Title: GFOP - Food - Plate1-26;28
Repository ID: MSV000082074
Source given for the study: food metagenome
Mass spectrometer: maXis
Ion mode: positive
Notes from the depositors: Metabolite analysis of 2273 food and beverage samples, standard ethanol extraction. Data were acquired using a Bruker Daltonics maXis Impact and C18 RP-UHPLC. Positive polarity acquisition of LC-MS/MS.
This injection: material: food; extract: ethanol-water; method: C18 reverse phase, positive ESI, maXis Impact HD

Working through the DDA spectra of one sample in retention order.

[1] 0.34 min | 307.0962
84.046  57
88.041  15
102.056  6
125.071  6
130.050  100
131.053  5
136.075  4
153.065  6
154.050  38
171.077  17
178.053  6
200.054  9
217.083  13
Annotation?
Assigned ions: 154.050 C7H8NO3+, 130.050 C5H8NO3+. The ion is C11H19N2O6S+. Class: Carboxylic acids and derivatives. Estimated probability 0.99.
Structure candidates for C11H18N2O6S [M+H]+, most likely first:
- Glutamyl-S-(C3H5)-Cysteine sulfoxide, CC=C[S+]([O-])CC(NC(=O)CCC(N)C(=O)O)C(=O)O (0.26)
- not listed (0.74)

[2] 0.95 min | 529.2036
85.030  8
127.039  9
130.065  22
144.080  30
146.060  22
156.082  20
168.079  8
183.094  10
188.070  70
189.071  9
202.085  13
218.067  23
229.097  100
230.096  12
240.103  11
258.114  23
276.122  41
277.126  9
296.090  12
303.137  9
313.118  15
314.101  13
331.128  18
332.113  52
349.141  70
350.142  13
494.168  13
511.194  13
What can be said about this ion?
Ion C23H33N2O12+, likely [M+H]+ of C23H32N2O12; structure open. Estimated probability 1.00.

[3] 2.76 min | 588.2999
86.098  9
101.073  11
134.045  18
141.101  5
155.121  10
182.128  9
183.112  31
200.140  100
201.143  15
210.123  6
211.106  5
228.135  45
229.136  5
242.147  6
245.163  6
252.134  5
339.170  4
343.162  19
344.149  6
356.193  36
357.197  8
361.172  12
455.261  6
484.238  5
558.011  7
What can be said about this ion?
Fragments: 228.135 C10H18N3O3+, 200.140 C9H18N3O2+, 183.112 C9H15N2O2+. Ion C24H42N7O10+, likely [M+H]+ of C24H41N7O10; structure open. Class: Carboxylic acids and derivatives. Estimated probability 0.99.

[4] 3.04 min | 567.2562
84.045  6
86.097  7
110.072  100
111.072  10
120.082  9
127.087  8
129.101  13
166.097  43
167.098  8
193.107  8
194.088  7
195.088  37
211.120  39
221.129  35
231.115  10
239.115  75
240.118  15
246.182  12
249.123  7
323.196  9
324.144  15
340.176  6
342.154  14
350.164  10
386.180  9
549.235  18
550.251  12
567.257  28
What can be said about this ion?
Peaks explained: 239.115 C10H15N4O3+, 221.129 C12H17N2O2+, 211.120 C9H15N4O2+, 195.088 C8H11N4O2+, 166.097 C8H12N3O+, 110.072 C5H8N3+. Ion C28H35N6O7+, likely [M+H]+ of C28H34N6O7; structure open. Estimated probability 0.97.
Structure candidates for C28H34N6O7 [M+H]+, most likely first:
- CC(O)C(NC(=O)C(N)Cc1cnc[nH]1)C(=O)NC(Cc1ccccc1)C(=O)NC(Cc1ccc(O)cc1)C(=O)O (in silico) (0.19)
- not listed (0.81)

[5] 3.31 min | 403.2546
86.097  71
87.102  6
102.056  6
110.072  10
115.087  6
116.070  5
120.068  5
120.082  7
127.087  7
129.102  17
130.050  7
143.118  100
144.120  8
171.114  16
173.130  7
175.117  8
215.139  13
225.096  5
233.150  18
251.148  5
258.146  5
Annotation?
Fragments: 143.118 C7H15N2O+, 86.097 C5H12N+. Ion C18H35N4O6+, likely [M+H]+ of C18H34N4O6; structure open. Estimated probability 0.98.

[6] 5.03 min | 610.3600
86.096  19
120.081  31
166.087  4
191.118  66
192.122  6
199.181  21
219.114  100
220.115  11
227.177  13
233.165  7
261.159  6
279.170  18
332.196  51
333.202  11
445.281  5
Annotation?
Main product ions: 219.114 C12H15N2O2+, 199.181 C11H23N2O+, 191.118 C11H15N2O+, 120.081 C8H10N+. Ion C33H48N5O6+, likely [M+H]+ of C33H47N5O6; structure open. Class: Polypeptides. Estimated probability 0.98.

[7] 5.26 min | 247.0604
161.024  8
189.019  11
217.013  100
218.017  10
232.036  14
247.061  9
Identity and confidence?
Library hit: Isopimpinellin; C13H10O5; [M+H]+; COc1c2ccoc2c(OC)c2oc(=O)ccc12. Regioisomers cannot be ruled out by MS2.

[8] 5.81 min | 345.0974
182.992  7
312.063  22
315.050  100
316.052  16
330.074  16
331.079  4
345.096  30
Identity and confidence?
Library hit: Nevadensin; C18H16O7; [M+H]+; COc1ccc(-c2cc(=O)c3c(O)c(OC)c(O)c(OC)c3o2)cc1.

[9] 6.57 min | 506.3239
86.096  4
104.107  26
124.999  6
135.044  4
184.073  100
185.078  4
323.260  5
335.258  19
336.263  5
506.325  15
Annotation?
Peaks explained: 184.073 C5H15NO4P+, 104.107 C5H14NO+. LPC 17:2, C25H48NO7P, [M+H]+; lysophosphatidylcholine by its class-specific fragments. Double-bond position and branching are not determined.

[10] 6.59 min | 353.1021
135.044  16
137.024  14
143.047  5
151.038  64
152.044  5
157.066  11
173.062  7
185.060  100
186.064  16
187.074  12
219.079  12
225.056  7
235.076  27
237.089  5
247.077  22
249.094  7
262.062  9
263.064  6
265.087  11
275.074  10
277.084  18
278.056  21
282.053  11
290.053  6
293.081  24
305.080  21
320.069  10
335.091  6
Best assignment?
Assigned ions: 293.081 C18H13O4+, 235.076 C16H11O2+, 185.060 C12H9O2+. The ion is C20H17O6+. Estimated probability 1.00.

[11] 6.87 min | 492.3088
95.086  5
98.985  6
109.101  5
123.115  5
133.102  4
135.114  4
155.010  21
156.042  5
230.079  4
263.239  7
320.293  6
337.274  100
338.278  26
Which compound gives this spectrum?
Main product ions: 337.274 C21H37O3+, 156.042 C3H11NO4P+, 155.010 C3H8O5P+, 109.101 C8H13+, 98.985 H4O4P+, 95.086 C7H11+. The ion is C24H47NO7P+. Estimated probability 0.98.

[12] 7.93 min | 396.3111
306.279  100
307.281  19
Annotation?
The ion is C23H42NO4+. Estimated probability 0.95.

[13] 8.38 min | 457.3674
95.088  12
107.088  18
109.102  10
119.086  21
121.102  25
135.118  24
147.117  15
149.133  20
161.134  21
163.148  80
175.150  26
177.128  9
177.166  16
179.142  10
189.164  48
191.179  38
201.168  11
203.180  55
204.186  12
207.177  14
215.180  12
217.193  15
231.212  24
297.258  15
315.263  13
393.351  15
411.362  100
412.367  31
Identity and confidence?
Fragment formulas: 411.362 C29H47O+, 163.148 C12H19+. Ion C30H49O3+, likely [M+H]+ of C30H48O3; structure open. Estimated probability 0.94.
Structure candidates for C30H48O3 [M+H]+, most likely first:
- Oleanolic acid, CC1(C)CCC2(C(=O)O)CCC3(C)C(=CCC4C5(C)CCC(O)C(C)(C)C5CCC43C)C2C1 (0.30)
- Ursolic acid, CC1CCC2(C(=O)O)CCC3(C)C(=CCC4C5(C)CCC(O)C(C)(C)C5CCC43C)C2C1C (0.15)
- CC(C)=C1CCC2(C(=O)O)CCC3(C)C(CCC4C5(C)CCC(O)C(C)(C)C5CCC43C)C12 (0.08)
- 28-oxoallobetulin, CC1(C)CCC23CCC4(C)C(CCC5C6(C)CCC(O)C(C)(C)C6CCC54C)C2C1OC3=O (0.04)
- Maprounic acid, CC1(C)CCC2(C(=O)O)CC=C3C(C)(CCC4C3(C)CCC3C(C)(C)C(O)CCC43C)C2C1 (0.03)
- not listed (0.40)

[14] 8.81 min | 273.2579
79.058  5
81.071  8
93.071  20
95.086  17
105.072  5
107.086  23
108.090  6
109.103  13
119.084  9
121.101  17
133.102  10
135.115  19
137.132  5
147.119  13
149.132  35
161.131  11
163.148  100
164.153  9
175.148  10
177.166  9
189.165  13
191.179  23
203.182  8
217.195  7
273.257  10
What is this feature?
Fragment formulas: 163.148 C12H19+, 149.132 C11H17+, 121.101 C9H13+, 107.086 C8H11+, 95.086 C7H11+, 93.071 C7H9+. The ion is C20H33+. Estimated probability 1.00.

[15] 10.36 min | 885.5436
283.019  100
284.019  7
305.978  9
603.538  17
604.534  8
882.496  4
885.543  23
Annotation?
Fragments: 603.538 C39H71O4+, 283.019 C6H13NaO9P+. Ion C45H83NaO13P+, likely [M+Na]+ of C45H83O13P; structure open. Estimated probability 0.95.

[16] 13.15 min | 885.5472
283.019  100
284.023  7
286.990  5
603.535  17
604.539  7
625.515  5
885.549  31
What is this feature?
Ion C45H83NaO13P+, likely [M+Na]+ of C45H83O13P; structure open. Estimated probability 0.96.
